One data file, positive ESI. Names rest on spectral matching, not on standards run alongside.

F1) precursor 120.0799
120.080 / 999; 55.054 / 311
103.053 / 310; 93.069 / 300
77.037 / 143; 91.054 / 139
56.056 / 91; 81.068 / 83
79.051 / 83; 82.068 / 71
The ion is C8H10N+. RT 1.6 min.
Peak formulas, by exact mass: 55.054 C4H7+; 77.037 C6H5+; 81.068 C6H9+; 91.054 C7H7+; 93.069 C7H9+; 103.053 C8H7+; 120.080 C8H10N+ precursor

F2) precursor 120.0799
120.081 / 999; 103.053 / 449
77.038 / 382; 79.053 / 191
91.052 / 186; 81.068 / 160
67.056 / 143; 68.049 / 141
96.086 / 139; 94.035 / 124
The ion is C8H10N+. RT 1.7 min.
Peak formulas, by exact mass: 67.056 C5H7+; 68.049 C4H6N+; 77.038 C6H5+; 79.053 C6H7+; 103.053 C8H7+; 120.081 C8H10N+ precursor

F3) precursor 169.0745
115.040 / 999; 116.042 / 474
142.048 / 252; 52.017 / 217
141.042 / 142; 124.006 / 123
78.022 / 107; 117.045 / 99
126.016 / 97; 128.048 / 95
C11H9N2+; most likely C11H8N2 as [M+H]+. No structure assigned. RT 1.1 min.
Peak formulas, by exact mass: 52.017 C3H2N+; 128.048 C9H6N+
Ranked candidates for C11H8N2 [M+H]+: Norharman, c1ccc2c(c1)[nH]c1cnccc12: 36%; 5-Carboline, c1ccc2c(c1)[nH]c1ccncc12: 5%; Carboline, c1ccc2c(c1)[nH]c1ncccc12: 4%; N#CC1C2=CC=NC2=CC2=CCC21: 3%; none of these: 52%

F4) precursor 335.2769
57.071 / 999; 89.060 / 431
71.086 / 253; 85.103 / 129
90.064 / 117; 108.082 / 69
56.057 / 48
C18H39O5+; most likely C18H38O5 as [M+H]+. No structure assigned. Likely class: Organooxygen compounds. RT 2.4 min.
Peak formulas, by exact mass: 57.071 C4H9+; 71.086 C5H11+
Ranked candidates for C18H38O5 [M+H]+: 2-[2-[2-(2-decoxyethoxy)ethoxy]ethoxy]ethanol, CCCCCCCCCCOCCOCCOCCOCCO: 46%; 2-[2-[2-[2-(3-methylnonoxy)ethoxy]ethoxy]ethoxy]ethanol, CCCCCCC(C)CCOCCOCCOCCOCCO: 6%; none of these: 48%

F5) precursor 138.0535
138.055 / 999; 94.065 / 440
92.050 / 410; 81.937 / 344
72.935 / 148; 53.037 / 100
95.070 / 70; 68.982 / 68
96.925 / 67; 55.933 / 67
The ion is C7H8NO2+. Likely class: Pyridines and derivatives. RT 0.2 min.
Peak formulas, by exact mass: 53.037 C4H5+; 92.050 C6H6N+; 94.065 C6H8N+; 138.055 C7H8NO2+ precursor

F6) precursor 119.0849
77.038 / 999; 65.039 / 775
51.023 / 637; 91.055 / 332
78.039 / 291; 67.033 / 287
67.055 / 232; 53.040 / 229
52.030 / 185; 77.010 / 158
The ion is C9H11+. RT 2.1 min.
Peak formulas, by exact mass: 51.023 C4H3+; 53.040 C4H5+; 65.039 C5H5+; 67.055 C5H7+; 77.038 C6H5+; 91.055 C7H7+

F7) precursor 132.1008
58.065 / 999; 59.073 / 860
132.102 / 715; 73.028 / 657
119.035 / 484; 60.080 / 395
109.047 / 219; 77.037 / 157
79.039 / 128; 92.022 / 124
The ion is C6H14NO2+. RT 0.5 min.
Peak formulas, by exact mass: 58.065 C3H8N+; 60.080 C3H10N+; 73.028 C3H5O2+; 132.102 C6H14NO2+ precursor
Ranked candidates: (2-hydroxy-3-oxopropyl)-trimethylazanium, C[N+](C)(C)CC(O)C=O as [M]+: 18%; Beta-alanine betaine, C[N+](C)(C)CCC(=O)[O-] as [M+H]+: 8%; none of these: 74%

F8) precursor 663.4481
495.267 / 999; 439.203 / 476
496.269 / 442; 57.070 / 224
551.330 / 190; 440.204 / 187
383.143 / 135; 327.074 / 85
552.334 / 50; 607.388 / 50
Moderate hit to Tris(2,4-di-tert-butylphenyl)phosphate, CC(C)(C)c1ccc(OP(=O)(Oc2ccc(C(C)(C)C)cc2C(C)(C)C)Oc2ccc(C(C)(C)C)cc2C(C)(C)C)c(C(C)(C)C)c1; C42H63O4P as [M+H]+. The formula is firmer than the structure. RT 3.8 min.
Peak formulas, by exact mass: 327.074 C18H16O4P+; 383.143 C22H24O4P+; 439.203 C26H32O4P+; 495.267 C30H40O4P+; 551.330 C34H48O4P+; 607.388 C38H56O4P+

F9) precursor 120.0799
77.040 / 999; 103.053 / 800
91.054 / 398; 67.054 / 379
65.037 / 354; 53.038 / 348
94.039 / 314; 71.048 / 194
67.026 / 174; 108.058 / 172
The ion is C8H10N+. RT 1.7 min.
Peak formulas, by exact mass: 53.038 C4H5+; 65.037 C5H5+; 67.054 C5H7+; 77.040 C6H5+; 91.054 C7H7+; 103.053 C8H7+

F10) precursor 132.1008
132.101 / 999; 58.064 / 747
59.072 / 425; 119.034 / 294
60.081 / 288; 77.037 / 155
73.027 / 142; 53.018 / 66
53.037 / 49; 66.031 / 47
The ion is C6H14NO2+. RT 0.7 min.
Peak formulas, by exact mass: 53.037 C4H5+; 58.064 C3H8N+; 60.081 C3H10N+; 73.027 C3H5O2+; 132.101 C6H14NO2+ precursor
Ranked candidates: (2-hydroxy-3-oxopropyl)-trimethylazanium, C[N+](C)(C)CC(O)C=O as [M]+: 18%; Beta-alanine betaine, C[N+](C)(C)CCC(=O)[O-] as [M+H]+: 8%; none of these: 74%

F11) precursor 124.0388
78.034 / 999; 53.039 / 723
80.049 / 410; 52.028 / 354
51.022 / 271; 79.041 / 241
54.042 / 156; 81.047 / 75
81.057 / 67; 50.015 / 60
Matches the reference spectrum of nicotinic acid. Formula C6H5NO2, ion [M+H]+, structure O=C(O)c1cccnc1. Alternative with the same formula: Isonicotinic acid (O=C(O)c1ccncc1). Compound class: Organoheterocyclic compounds > Pyridines and derivatives. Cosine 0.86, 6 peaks. RT 0.4 min.
Peak formulas, by exact mass: 51.022 C4H3+; 53.039 C4H5+; 78.034 C5H4N+; 80.049 C5H6N+

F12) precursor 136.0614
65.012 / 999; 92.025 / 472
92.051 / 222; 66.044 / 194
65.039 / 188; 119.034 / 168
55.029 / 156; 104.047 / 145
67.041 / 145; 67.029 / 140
The ion is C5H6N5+. RT 0.5 min.
Peak formulas, by exact mass: 55.029 C2H3N2+; 65.012 C3HN2+; 67.029 C3H3N2+; 92.025 C4H2N3+; 119.034 C5H3N4+

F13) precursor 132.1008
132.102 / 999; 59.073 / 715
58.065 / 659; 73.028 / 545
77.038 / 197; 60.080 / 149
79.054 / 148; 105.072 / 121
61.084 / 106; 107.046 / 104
The ion is C6H14NO2+. RT 1.9 min.
Peak formulas, by exact mass: 58.065 C3H8N+; 60.080 C3H10N+; 73.028 C3H5O2+; 79.054 C6H7+; 132.102 C6H14NO2+ precursor
Ranked candidates: (2-hydroxy-3-oxopropyl)-trimethylazanium, C[N+](C)(C)CC(O)C=O as [M]+: 18%; Beta-alanine betaine, C[N+](C)(C)CCC(=O)[O-] as [M+H]+: 14%; none of these: 68%

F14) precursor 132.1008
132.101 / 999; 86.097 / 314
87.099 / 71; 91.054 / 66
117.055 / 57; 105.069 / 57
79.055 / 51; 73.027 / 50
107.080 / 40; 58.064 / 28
C6H14NO2+; most likely C6H13NO2 as [M+H]+. No structure assigned. RT 1.6 min.
Peak formulas, by exact mass: 58.064 C3H8N+; 73.027 C3H5O2+; 79.055 C6H7+; 86.097 C5H12N+; 132.101 C6H14NO2+ precursor
Ranked candidates for C6H13NO2 [M+H]+: Leucine, CC(C)CC(N)C(=O)O: 13%; Isoleucine, CCC(C)C(N)C(=O)O: 5%; none of these: 82%

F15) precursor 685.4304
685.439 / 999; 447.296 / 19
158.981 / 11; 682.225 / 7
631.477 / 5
The ion is C42H63NaO4P+. This ion alone may not settle the call. RT 3.8 min.
Peak formulas, by exact mass: 158.981 C3H5NaO4P+; 685.439 C42H63NaO4P+ precursor

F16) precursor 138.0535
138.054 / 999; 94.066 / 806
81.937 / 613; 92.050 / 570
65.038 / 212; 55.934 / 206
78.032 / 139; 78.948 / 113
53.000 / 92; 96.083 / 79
The ion is C7H8NO2+. Likely class: Pyridines and derivatives. RT 0.1 min.
Peak formulas, by exact mass: 65.038 C5H5+; 92.050 C6H6N+; 94.066 C6H8N+; 138.054 C7H8NO2+ precursor

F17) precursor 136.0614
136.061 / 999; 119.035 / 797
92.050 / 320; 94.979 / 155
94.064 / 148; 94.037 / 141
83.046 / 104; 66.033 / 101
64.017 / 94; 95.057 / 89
The ion is C5H6N5+. RT 0.5 min.
Peak formulas, by exact mass: 119.035 C5H3N4+; 136.061 C5H6N5+ precursor

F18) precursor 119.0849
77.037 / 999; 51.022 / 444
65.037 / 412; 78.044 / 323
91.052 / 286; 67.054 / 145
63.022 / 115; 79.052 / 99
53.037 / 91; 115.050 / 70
The ion is C9H11+. RT 2.1 min.
Peak formulas, by exact mass: 51.022 C4H3+; 53.037 C4H5+; 63.022 C5H3+; 65.037 C5H5+; 67.054 C5H7+; 77.037 C6H5+

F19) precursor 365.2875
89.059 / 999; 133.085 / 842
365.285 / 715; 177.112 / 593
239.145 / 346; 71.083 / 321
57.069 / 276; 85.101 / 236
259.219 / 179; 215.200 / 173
C19H41O6+; most likely C19H40O6 as [M+H]+. No structure assigned. Likely class: Organooxygen compounds. RT 2.2 min.
Peak formulas, by exact mass: 57.069 C4H9+; 85.101 C6H13+; 89.059 C4H9O2+; 133.085 C6H13O3+; 177.112 C8H17O4+; 215.200 C13H27O2+; 365.285 C19H41O6+ precursor
Ranked candidates for C19H40O6 [M+H]+: 3,6,9,12,15-Pentaoxatetracosan-1-ol, CCCCCCCCCOCCOCCOCCOCCOCCO: 30%; CC(C)CCCCCCOCCOCCOCCOCCOCCO: 12%; CCCCCC(C)CCOCCOCCOCCOCCOCCO: 4%; CCC(C)CCCCCOCCOCCOCCOCCOCCO: 4%; none of these: 50%

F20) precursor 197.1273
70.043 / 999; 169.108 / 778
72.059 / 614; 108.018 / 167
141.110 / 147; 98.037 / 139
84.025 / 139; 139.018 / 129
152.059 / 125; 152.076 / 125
The ion is C10H17N2O2+. RT 1.0 min.

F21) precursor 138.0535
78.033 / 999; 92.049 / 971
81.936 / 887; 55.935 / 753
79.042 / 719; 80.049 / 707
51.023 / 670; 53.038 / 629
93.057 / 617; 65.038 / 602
The ion is C7H8NO2+. Likely class: Pyridines and derivatives. RT 0.1 min.
Peak formulas, by exact mass: 51.023 C4H3+; 53.038 C4H5+; 65.038 C5H5+; 78.033 C5H4N+; 80.049 C5H6N+; 92.049 C6H6N+

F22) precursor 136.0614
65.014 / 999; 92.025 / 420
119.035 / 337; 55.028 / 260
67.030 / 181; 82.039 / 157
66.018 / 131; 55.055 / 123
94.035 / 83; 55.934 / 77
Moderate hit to Adenine, Nc1nc[nH]c2ncnc1-2; C5H5N5 as [M+H]+. The formula is firmer than the structure. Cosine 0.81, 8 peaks. RT 0.4 min.
Peak formulas, by exact mass: 55.028 C2H3N2+; 65.014 C3HN2+; 67.030 C3H3N2+; 82.039 C3H4N3+; 92.025 C4H2N3+; 119.035 C5H3N4+

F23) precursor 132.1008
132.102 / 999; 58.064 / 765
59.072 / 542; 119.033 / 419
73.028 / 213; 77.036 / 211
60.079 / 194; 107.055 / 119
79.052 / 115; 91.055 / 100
The ion is C6H14NO2+. RT 0.6 min.
Peak formulas, by exact mass: 58.064 C3H8N+; 60.079 C3H10N+; 73.028 C3H5O2+; 79.052 C6H7+; 132.102 C6H14NO2+ precursor
Ranked candidates: (2-hydroxy-3-oxopropyl)-trimethylazanium, C[N+](C)(C)CC(O)C=O as [M]+: 18%; Beta-alanine betaine, C[N+](C)(C)CCC(=O)[O-] as [M+H]+: 8%; none of these: 74%

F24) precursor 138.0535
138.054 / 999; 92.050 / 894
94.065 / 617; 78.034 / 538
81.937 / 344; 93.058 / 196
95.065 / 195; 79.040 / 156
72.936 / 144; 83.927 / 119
C7H7NO2, [M+H]+: Trigonelline or an isomer (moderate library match). C[n+]1cccc(C(=O)[O-])c1. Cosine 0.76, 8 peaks. RT 0.1 min.
Peak formulas, by exact mass: 78.034 C5H4N+; 92.050 C6H6N+; 94.065 C6H8N+; 138.054 C7H8NO2+ precursor

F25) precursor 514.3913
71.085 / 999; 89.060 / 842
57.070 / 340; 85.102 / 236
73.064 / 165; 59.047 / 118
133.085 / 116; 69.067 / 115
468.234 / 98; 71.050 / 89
C25H56NO9+; most likely C25H52O9 as [M+NH4]+. No structure assigned. Likely class: Organooxygen compounds. RT 2.2 min.
Peak formulas, by exact mass: 57.070 C4H9+; 71.050 C4H7O+; 71.085 C5H11+; 73.064 C4H9O+; 85.102 C6H13+; 89.060 C4H9O2+; 133.085 C6H13O3+
Ranked candidates for C25H52O9 [M+NH4]+: CCCCCCCCCOCCOCCOCCOCCOCCOCCOCCOCCO: 46%; CC(C)CCCCCCOCCOCCOCCOCCOCCOCCOCCOCCO (in silico): 3%; none of these: 51%

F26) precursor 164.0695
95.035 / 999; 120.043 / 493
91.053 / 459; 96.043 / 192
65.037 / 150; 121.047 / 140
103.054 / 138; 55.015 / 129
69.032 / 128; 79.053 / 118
C9H10NO2+; most likely C9H9NO2 as [M+H]+. No structure assigned. RT 1.1 min.
Peak formulas, by exact mass: 65.037 C5H5+; 69.032 C4H5O+; 79.053 C6H7+; 91.053 C7H7+; 96.043 C5H6NO+; 103.054 C8H7+; 120.043 C7H6NO+

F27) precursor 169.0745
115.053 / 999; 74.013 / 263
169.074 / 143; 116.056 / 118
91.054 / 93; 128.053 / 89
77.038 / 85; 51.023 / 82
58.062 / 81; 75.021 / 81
The ion is C11H9N2+. Likely class: Indoles and derivatives. RT 2.0 min.
Peak formulas, by exact mass: 51.023 C4H3+; 77.038 C6H5+; 91.054 C7H7+; 115.053 C9H7+; 169.074 C11H9N2+ precursor

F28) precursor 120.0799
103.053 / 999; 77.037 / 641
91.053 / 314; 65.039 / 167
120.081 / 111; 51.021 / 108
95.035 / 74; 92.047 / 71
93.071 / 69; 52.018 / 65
The ion is C8H10N+. RT 1.1 min.
Peak formulas, by exact mass: 52.018 C3H2N+; 65.039 C5H5+; 77.037 C6H5+; 91.053 C7H7+; 103.053 C8H7+; 120.081 C8H10N+ precursor

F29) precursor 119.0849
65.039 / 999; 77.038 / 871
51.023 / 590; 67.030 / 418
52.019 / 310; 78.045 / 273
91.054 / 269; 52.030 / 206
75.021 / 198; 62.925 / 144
The ion is C9H11+. RT 2.2 min.
Peak formulas, by exact mass: 51.023 C4H3+; 65.039 C5H5+; 77.038 C6H5+; 91.054 C7H7+

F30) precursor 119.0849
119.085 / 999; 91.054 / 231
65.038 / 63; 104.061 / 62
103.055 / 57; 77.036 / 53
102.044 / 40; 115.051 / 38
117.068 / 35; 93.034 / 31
The ion is C9H11+. Likely class: Benzene and substituted derivatives. RT 2.2 min.
Peak formulas, by exact mass: 65.038 C5H5+; 91.054 C7H7+; 103.055 C8H7+; 119.085 C9H11+ precursor

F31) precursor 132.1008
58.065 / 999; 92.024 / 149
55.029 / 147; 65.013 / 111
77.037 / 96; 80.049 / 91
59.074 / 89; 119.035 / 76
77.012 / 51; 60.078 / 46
The ion is C6H14NO2+. RT 0.5 min.
Peak formulas, by exact mass: 58.065 C3H8N+; 80.049 C5H6N+
Ranked candidates: (2-methoxy-2-oxoethyl)-trimethylazanium, COC(=O)C[N+](C)(C)C as [M]+: 9%; Beta-alanine betaine, C[N+](C)(C)CCC(=O)[O-] as [M+H]+: 3%; none of these: 88%

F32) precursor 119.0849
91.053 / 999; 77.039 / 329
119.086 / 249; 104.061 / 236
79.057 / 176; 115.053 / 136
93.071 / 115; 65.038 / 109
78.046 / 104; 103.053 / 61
The ion is C9H11+. Likely class: Benzene and substituted derivatives. RT 2.1 min.
Peak formulas, by exact mass: 65.038 C5H5+; 77.039 C6H5+; 91.053 C7H7+; 103.053 C8H7+; 119.086 C9H11+ precursor

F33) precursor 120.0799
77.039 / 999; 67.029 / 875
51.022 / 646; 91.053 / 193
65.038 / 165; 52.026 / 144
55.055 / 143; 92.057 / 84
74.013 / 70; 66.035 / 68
The ion is C8H10N+. RT 1.6 min.
Peak formulas, by exact mass: 51.022 C4H3+; 55.055 C4H7+; 65.038 C5H5+; 66.035 C4H4N+; 77.039 C6H5+; 91.053 C7H7+

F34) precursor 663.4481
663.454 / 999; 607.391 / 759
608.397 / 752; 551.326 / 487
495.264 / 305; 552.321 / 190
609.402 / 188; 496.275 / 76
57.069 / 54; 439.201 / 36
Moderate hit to Tris(2,4-di-tert-butylphenyl)phosphate, CC(C)(C)c1ccc(OP(=O)(Oc2ccc(C(C)(C)C)cc2C(C)(C)C)Oc2ccc(C(C)(C)C)cc2C(C)(C)C)c(C(C)(C)C)c1; C42H63O4P as [M+H]+. The formula is firmer than the structure. RT 3.8 min.
Peak formulas, by exact mass: 439.201 C26H32O4P+; 495.264 C30H40O4P+; 551.326 C34H48O4P+; 607.391 C38H56O4P+; 663.454 C42H64O4P+ precursor

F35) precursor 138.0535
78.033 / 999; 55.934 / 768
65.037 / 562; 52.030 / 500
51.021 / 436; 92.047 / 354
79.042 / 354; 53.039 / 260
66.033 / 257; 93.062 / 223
The ion is C7H8NO2+. RT 0.3 min.
Peak formulas, by exact mass: 51.021 C4H3+; 53.039 C4H5+; 65.037 C5H5+; 66.033 C4H4N+; 78.033 C5H4N+

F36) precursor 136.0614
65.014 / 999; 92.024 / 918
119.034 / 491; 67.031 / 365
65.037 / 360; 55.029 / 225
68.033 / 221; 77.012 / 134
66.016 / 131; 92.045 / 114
Tentative: Adenine (C5H5N5, [M+H]+), n1cnc2c(N)nc[nH]c1-2, or a close isomer. Class: Imidazopyrimidines. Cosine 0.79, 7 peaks. RT 0.5 min.
Peak formulas, by exact mass: 55.029 C2H3N2+; 65.014 C3HN2+; 77.012 C4HN2+; 92.024 C4H2N3+; 119.034 C5H3N4+

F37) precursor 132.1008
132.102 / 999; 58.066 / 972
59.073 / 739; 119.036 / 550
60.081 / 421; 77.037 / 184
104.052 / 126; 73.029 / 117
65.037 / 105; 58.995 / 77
The ion is C6H14NO2+. RT 0.4 min.
Peak formulas, by exact mass: 58.066 C3H8N+; 60.081 C3H10N+; 65.037 C5H5+; 73.029 C3H5O2+; 132.102 C6H14NO2+ precursor
Ranked candidates: (2-hydroxy-3-oxopropyl)-trimethylazanium, C[N+](C)(C)CC(O)C=O as [M]+: 18%; Beta-alanine betaine, C[N+](C)(C)CCC(=O)[O-] as [M+H]+: 8%; none of these: 74%

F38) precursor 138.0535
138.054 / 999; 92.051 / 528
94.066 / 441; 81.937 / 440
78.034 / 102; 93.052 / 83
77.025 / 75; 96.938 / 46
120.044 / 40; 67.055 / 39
The ion is C7H8NO2+. Likely class: Pyridines and derivatives. RT 0.1 min.
Peak formulas, by exact mass: 67.055 C5H7+; 78.034 C5H4N+; 92.051 C6H6N+; 94.066 C6H8N+; 120.044 C7H6NO+; 138.054 C7H8NO2+ precursor

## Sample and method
Sample origin: Antarctic bacteria
Instrument: Agilent QTOF
Treatment: untreated control
Medium: R2YE
Project: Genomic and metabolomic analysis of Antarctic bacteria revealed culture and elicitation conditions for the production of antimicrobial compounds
